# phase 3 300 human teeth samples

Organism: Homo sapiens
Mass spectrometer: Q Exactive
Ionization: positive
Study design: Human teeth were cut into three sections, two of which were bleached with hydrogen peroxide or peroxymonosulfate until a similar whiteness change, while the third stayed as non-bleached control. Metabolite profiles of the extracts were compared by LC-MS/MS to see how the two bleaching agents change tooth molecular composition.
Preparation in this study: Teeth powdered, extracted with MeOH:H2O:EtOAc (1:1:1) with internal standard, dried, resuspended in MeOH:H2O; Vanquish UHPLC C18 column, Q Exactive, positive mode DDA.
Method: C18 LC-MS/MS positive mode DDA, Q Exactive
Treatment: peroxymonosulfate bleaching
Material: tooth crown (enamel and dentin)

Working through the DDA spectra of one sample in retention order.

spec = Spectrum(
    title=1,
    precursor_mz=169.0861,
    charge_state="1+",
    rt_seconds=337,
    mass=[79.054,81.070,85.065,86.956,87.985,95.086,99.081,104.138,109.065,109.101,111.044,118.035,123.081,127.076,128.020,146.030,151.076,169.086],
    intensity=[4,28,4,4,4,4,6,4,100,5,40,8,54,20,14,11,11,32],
    ann=["C6H7+","C6H9+","C5H9O+","","","","C6H11O+","","C7H9O+","","C6H7O2+","","","C7H11O2+","","","C9H11O2+","C9H13O3+ (precursor)"]
)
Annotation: Composition C9H13O3+; not identified further. Confidence 1.00.

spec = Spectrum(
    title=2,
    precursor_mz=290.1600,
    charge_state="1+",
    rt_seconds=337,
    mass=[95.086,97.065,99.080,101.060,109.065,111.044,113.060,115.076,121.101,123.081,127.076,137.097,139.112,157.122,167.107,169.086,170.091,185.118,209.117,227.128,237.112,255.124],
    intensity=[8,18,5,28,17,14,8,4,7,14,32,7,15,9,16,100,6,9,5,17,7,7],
    ann=["C7H11+","C6H9O+","C6H11O+","C5H9O2+","C7H9O+","C6H7O2+","C6H9O2+","","C9H13+","","C7H11O2+","C9H13O+","C9H15O+","C9H17O2+","C10H15O2+","C9H13O3+","","C10H17O3+","C12H17O3+","C12H19O4+","C13H17O4+","C13H19O5+"]
)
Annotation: C13H24NO6+; most likely C13H20O6 as [M+NH4]+. No structure assigned. Confidence 0.90.
Candidates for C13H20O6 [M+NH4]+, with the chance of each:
- 6,8-dioxotridecanedioic acid, O=C(O)CCCCC(=O)CC(=O)CCCCC(=O)O: 0.05
- CCC1CC(=O)OC(C)CC(=O)OC(C)CC(=O)O1: 0.03
- CC(C)(CC(=O)CC(=O)CC(C)(C)C(=O)O)C(=O)O (in silico): 0.03
- other: 0.89

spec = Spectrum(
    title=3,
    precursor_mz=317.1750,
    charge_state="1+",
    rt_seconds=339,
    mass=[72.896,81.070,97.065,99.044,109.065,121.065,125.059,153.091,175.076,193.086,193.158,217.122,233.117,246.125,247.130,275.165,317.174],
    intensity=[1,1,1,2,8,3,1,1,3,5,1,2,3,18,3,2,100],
    ann=["","C6H9+","C6H9O+","C5H7O2+","C7H9O+","C8H9O+","C7H9O2+","C9H13O2+","C11H11O2+","C11H13O3+","","C14H17O2+","C14H17O3+","C15H18O3+•","","C17H23O3+","C19H25O4+ (precursor)"]
)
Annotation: C19H25O4+; most likely C19H24O4 as [M+H]+. No structure assigned. Confidence 0.75.

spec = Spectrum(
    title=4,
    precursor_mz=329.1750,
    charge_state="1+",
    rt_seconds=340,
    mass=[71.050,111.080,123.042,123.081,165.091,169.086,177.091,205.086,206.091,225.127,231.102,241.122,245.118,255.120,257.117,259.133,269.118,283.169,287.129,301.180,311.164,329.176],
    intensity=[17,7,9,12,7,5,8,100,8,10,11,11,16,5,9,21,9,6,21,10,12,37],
    ann=["C4H7O+","C7H11O+","","","C10H13O2+","C9H13O3+","C11H13O2+","C12H13O3+","","C16H17O+","C14H15O3+","C16H17O2+","C15H17O3+","","C16H17O3+","C16H19O3+","C17H17O3+","C19H23O2+","C17H19O4+","C19H25O3+","","C20H25O4+ (precursor)"]
)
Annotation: Composition C20H25O4+; not identified further. Confidence 1.00.

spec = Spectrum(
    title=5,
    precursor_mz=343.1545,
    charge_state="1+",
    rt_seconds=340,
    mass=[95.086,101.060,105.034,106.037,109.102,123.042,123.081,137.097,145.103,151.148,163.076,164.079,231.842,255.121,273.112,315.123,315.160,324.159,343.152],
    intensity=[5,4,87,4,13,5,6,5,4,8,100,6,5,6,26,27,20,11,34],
    ann=["C7H11+","C5H9O2+","C7H5O+","","C8H13+","","","C9H13O+","","","C10H11O2+","","","","C16H17O4+","C18H19O5+","C19H23O4+","","C20H23O5+ (precursor)"]
)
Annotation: Composition C20H23O5+; not identified further. Likely class: Benzene and substituted derivatives. Confidence 0.99.

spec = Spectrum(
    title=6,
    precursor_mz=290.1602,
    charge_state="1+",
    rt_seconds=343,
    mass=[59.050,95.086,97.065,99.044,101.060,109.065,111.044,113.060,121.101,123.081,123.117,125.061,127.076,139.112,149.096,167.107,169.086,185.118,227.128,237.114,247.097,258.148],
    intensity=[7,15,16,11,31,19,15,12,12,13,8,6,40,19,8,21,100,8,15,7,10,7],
    ann=["C3H7O+","C7H11+","C6H9O+","C5H7O2+","C5H9O2+","C7H9O+","C6H7O2+","C6H9O2+","C9H13+","","C9H15+","C7H9O2+","C7H11O2+","C9H15O+","C10H13O+","C10H15O2+","C9H13O3+","C10H17O3+","C12H19O4+","C13H17O4+","",""]
)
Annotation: C13H24NO6+; most likely C13H20O6 as [M+NH4]+. No structure assigned. Confidence 0.92.

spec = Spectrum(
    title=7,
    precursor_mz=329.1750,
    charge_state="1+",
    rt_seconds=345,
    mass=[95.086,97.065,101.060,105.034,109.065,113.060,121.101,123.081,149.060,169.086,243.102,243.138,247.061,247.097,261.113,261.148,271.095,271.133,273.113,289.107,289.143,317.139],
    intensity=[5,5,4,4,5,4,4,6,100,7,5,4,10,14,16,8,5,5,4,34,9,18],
    ann=["C7H11+","C6H9O+","C5H9O2+","C7H5O+","C7H9O+","C6H9O2+","","","C9H9O2+","C9H13O3+","C15H15O3+","C16H19O2+","","C14H15O4+","C15H17O4+","C16H21O3+","","C17H19O3+","C16H17O4+","","C17H21O4+",""]
)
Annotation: Composition C20H25O4+; not identified further. Confidence 0.99.

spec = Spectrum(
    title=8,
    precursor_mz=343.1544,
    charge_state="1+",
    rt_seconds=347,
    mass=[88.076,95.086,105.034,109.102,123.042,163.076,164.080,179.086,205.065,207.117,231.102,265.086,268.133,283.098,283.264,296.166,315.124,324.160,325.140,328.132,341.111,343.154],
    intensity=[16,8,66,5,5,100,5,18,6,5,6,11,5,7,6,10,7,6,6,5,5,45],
    ann=["","C7H11+","C7H5O+","C8H13+","","C10H11O2+","","C14H11+","","C16H15+","C14H15O3+","C17H13O3+","","C17H15O4+","","","C18H19O5+","","","","","C20H23O5+ (precursor)"]
)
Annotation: Composition C20H23O5+; not identified further. Confidence 1.00.

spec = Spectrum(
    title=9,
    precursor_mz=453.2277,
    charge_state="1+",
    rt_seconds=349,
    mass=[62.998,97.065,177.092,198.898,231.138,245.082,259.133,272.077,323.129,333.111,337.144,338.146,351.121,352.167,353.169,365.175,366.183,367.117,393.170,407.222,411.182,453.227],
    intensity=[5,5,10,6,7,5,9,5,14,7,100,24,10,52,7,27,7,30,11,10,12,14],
    ann=["","C6H9O+","C11H13O2+","","C15H19O2+","C14H13O4+","C16H19O3+","","C20H19O4+","","C21H21O4+","","","C22H24O4+•","","C23H25O4+","","C21H19O6+","C24H25O5+","C26H31O4+","C24H27O6+","C27H33O6+ (precursor)"]
)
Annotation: Composition C27H33O6+; not identified further. Confidence 0.96.

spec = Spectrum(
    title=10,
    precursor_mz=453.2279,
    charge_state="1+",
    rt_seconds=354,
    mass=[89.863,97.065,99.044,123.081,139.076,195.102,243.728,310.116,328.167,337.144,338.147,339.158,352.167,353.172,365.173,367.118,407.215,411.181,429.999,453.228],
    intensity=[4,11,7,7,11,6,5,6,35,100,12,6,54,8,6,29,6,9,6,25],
    ann=["","C6H9O+","C5H7O2+","","C8H11O2+","C11H15O3+","","","C20H24O4+•","C21H21O4+","","","C22H24O4+•","","","C21H19O6+","","C24H27O6+","","C27H33O6+ (precursor)"]
)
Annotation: Composition C27H33O6+; not identified further. Confidence 0.96.

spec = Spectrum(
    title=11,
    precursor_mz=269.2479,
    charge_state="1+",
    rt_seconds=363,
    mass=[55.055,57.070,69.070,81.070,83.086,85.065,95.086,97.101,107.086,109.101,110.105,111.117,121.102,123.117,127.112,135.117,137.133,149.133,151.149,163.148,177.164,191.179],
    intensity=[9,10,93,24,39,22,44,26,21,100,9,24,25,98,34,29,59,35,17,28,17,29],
    ann=["C4H7+","C4H9+","C5H9+","C6H9+","C6H11+","C5H9O+","C7H11+","C7H13+","C8H11+","C8H13+","","C8H15+","C9H13+","C9H15+","C8H15O+","C10H15+","C10H17+","","C11H19+","","","C14H23+"]
)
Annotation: C17H33O2+; most likely C17H32O2 as [M+H]+. No structure assigned. Confidence 0.86.
Candidates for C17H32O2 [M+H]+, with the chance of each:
- CC(O)CC1C(C)(O)CCC2C(C)(C)CCCC21C: 0.16
- other: 0.84

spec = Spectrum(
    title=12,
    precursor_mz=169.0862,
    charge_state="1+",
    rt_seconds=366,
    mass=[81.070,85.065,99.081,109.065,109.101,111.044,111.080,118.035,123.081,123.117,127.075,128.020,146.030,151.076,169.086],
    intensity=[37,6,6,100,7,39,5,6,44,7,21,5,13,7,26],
    ann=["C6H9+","C5H9O+","C6H11O+","C7H9O+","","C6H7O2+","C7H11O+","","","","C7H11O2+","","","C9H11O2+","C9H13O3+ (precursor)"]
)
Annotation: Composition C9H13O3+; not identified further. Confidence 1.00.

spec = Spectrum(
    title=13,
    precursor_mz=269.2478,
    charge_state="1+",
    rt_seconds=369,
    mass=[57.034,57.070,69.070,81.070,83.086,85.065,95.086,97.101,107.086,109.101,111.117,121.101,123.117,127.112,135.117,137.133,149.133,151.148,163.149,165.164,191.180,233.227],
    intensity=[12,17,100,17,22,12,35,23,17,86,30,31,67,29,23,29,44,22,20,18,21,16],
    ann=["C3H5O+","C4H9+","C5H9+","C6H9+","C6H11+","C5H9O+","C7H11+","C7H13+","C8H11+","C8H13+","C8H15+","C9H13+","C9H15+","C8H15O+","C10H15+","C10H17+","","C11H19+","","C12H21+","C14H23+","C17H29+"]
)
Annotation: C17H33O2+; most likely C17H32O2 as [M+H]+. No structure assigned. Confidence 0.86.
Candidates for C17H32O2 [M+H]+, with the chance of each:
- CC(O)CC1C(C)(O)CCC2C(C)(C)CCCC21C: 0.16
- other: 0.84

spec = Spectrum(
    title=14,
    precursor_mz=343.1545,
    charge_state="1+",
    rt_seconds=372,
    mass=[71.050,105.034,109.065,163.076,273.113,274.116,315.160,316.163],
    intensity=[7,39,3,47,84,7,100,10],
    ann=["C4H7O+","C7H5O+","","C10H11O2+","C16H17O4+","","C19H23O4+",""]
)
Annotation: Composition C20H23O5+; not identified further. Confidence 1.00.

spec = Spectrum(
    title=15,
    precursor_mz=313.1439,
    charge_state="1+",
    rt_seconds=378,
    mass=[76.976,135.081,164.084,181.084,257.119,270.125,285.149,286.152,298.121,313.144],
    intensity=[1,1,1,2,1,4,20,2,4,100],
    ann=["","C9H11O+","","","C16H17O3+","C17H18O3+•","C18H21O3+","","C18H18O4+•","C19H21O4+ (precursor)"]
)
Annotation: Composition C19H21O4+; not identified further. Confidence 1.00.

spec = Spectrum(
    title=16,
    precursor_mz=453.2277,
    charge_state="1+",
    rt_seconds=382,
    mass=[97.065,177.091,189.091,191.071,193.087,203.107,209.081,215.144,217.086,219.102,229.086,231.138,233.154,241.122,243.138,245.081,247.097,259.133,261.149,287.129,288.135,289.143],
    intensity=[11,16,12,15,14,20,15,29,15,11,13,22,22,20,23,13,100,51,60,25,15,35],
    ann=["C6H9O+","C11H13O2+","C12H13O2+","C11H11O3+","C11H13O3+","C13H15O2+","C11H13O4+","C15H19O+","C13H13O3+","C13H15O3+","C14H13O3+","C15H19O2+","C15H21O2+","C16H17O2+","C16H19O2+","C14H13O4+","C14H15O4+","C16H19O3+","C16H21O3+","C17H19O4+","C17H20O4+•","C17H21O4+"]
)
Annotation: Ion formula probably C27H33O6+. Confidence 0.67.

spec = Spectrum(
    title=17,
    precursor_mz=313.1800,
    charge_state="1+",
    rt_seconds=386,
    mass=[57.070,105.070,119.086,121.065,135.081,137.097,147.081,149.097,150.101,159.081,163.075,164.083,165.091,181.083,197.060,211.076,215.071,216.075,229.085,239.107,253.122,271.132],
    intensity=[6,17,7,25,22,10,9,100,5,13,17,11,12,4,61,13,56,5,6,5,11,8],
    ann=["C4H9+","C8H9+","C9H11+","C8H9O+","C9H11O+","C9H13O+","C10H11O+","C10H13O+","","C11H11O+","C10H11O2+","C10H12O2+•","C10H13O2+","","C13H9O2+","C14H11O2+","C13H11O3+","","","C16H15O2+","",""]
)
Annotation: C20H25O3+; most likely C20H24O3 as [M+H]+. No structure assigned. Confidence 0.94.

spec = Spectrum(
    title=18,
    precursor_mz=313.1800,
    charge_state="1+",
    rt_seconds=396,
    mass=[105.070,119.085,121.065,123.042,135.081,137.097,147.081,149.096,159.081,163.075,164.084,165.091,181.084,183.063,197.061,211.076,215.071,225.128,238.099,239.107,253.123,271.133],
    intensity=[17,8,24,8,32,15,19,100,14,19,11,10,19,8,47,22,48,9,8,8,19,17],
    ann=["C8H9+","C9H11+","C8H9O+","","C9H11O+","C9H13O+","C10H11O+","C10H13O+","C11H11O+","C10H11O2+","C10H12O2+•","C10H13O2+","","","C13H9O2+","C14H11O2+","C13H11O3+","C16H17O+","","C16H15O2+","C17H17O2+","C17H19O3+"]
)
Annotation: Composition C20H25O3+; not identified further. Confidence 0.99.

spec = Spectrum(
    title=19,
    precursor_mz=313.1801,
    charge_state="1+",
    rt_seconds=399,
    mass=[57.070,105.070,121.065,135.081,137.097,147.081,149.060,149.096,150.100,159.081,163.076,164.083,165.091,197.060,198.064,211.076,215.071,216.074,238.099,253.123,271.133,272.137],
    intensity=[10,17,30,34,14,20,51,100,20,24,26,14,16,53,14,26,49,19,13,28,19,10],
    ann=["C4H9+","C8H9+","C8H9O+","C9H11O+","C9H13O+","C10H11O+","C9H9O2+","C10H13O+","","C11H11O+","C10H11O2+","C10H12O2+•","C10H13O2+","C13H9O2+","","C14H11O2+","C13H11O3+","","C16H14O2+•","C17H17O2+","C17H19O3+",""]
)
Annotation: C20H25O3+; most likely C20H24O3 as [M+H]+. No structure assigned. Confidence 0.95.

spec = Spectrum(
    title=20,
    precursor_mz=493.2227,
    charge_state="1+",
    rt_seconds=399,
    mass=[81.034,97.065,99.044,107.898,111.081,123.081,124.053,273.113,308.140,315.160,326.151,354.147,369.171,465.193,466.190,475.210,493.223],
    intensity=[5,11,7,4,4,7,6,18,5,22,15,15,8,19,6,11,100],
    ann=["C5H5O+","C6H9O+","C5H7O2+","","C7H11O+","","C7H8O2+•","C16H17O4+","","C19H23O4+","C20H22O4+•","C21H22O5+•","C22H25O5+","C27H29O7+","","","C29H33O7+ (precursor)"]
)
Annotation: Ion formula probably C29H33O7+. Confidence 0.63.

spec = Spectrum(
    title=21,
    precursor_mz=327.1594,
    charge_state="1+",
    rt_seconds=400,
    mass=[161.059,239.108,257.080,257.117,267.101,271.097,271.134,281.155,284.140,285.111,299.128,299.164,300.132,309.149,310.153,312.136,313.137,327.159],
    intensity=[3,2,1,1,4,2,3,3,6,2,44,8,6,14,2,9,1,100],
    ann=["C10H9O2+","C16H15O2+","","","C17H15O3+","C16H15O4+","C17H19O3+","C19H21O2+","","","C18H19O4+","C19H23O3+","","C20H21O3+","","C19H20O4+•","","C20H23O4+ (precursor)"]
)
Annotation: Composition C20H23O4+; not identified further. Confidence 1.00.

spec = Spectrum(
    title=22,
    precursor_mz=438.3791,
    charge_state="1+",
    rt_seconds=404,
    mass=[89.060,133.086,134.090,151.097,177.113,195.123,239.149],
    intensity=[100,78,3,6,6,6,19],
    ann=["","","","C6H15O4+","","C8H19O5+","C10H23O6+"]
)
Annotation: C23H52NO6+; most likely C23H48O6 as [M+NH4]+. No structure assigned. Likely class: Organooxygen compounds. Confidence 0.90.
Candidates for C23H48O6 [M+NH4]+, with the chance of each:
- 2-[2-[2-[2-(2-tridecoxyethoxy)ethoxy]ethoxy]ethoxy]ethanol, CCCCCCCCCCCCCOCCOCCOCCOCCOCCO: 0.13
- CCCCCCCCCCCC(C)OCCOCCOCCOCCOCCO (in silico): 0.08
- CCCCCCCC(CCCCC)OCCOCCOCCOCCOCCO: 0.03
- other: 0.76

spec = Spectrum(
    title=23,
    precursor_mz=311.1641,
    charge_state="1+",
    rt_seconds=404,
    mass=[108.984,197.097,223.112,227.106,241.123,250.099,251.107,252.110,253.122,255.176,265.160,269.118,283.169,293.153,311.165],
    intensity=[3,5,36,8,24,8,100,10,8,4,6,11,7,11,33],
    ann=["","C14H13O+","C16H15O+","C15H15O2+","C16H17O2+","","C17H15O2+","","C17H17O2+","","C19H21O+","C17H17O3+","C19H23O2+","","C20H23O3+ (precursor)"]
)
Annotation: Composition C20H23O3+; not identified further. Confidence 1.00.

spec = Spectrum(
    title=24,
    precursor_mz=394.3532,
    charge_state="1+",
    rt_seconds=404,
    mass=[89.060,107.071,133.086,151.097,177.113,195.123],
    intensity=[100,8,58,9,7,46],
    ann=["","C4H11O3+","","C6H15O4+","","C8H19O5+"]
)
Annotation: C21H48NO5+; most likely C21H44O5 as [M+NH4]+. No structure assigned. Likely class: Organooxygen compounds. Confidence 0.98.
Candidates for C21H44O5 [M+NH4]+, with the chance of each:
- 2-[2-[2-(2-tridecoxyethoxy)ethoxy]ethoxy]ethanol, CCCCCCCCCCCCCOCCOCCOCCOCCO: 0.13
- 2-[2-[2-(2-tridecan-7-yloxyethoxy)ethoxy]ethoxy]ethanol, CCCCCCC(CCCCCC)OCCOCCOCCOCCO: 0.06
- CCCCCCCCCCCC(C)OCCOCCOCCOCCO (in silico): 0.04
- other: 0.77

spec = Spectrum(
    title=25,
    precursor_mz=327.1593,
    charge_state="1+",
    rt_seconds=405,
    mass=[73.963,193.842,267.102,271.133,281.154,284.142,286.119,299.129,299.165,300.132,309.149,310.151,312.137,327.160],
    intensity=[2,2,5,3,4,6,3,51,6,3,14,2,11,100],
    ann=["","","C17H15O3+","C17H19O3+","C19H21O2+","C18H20O3+•","","C18H19O4+","C19H23O3+","","C20H21O3+","","C19H20O4+•","C20H23O4+ (precursor)"]
)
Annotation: Composition C20H23O4+; not identified further. Confidence 1.00.
